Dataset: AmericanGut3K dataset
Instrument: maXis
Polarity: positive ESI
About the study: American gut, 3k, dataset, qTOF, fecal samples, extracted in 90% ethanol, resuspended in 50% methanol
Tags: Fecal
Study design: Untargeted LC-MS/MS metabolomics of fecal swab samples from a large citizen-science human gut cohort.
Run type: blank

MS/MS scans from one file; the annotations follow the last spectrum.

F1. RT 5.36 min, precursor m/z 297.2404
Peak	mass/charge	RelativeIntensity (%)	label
1	81.0698	9.2	C6H9+
2	95.0480	14.6	C6H7O+
3	95.0853	9.3	C7H11+
4	141.1272	9.4	C9H17O+
5	261.2215	9.8	C18H29O+ loss of 2 H2O
6	279.2314	100.0	C18H31O2+ loss of H2O
7	280.2350	19.2
8	281.2480	10.7
9	295.2275	16.1
10	297.2404	36.3	C18H33O3+ precursor
F2. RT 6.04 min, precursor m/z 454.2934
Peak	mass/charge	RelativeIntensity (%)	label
1	117.0918	14.0
2	171.0125	23.9
3	282.2757	18.2
4	297.2514	14.0
5	313.2748	100.0	C19H37O3+
6	314.2725	20.4
7	393.2254	13.8
8	436.2843	22.2
9	451.3708	16.0
10	452.3146	20.2
F3. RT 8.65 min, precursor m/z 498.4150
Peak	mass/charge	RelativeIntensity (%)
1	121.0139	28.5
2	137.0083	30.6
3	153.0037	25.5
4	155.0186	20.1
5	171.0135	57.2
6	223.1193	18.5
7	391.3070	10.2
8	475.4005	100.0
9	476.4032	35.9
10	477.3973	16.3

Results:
F1 (297.2404): The ion is C18H33O3+.
F2 (454.2934): lysophosphatidylethanolamine; LPE 16:0; C21H44NO7P; [M+H]+.
F3 (498.4150): Unassigned.
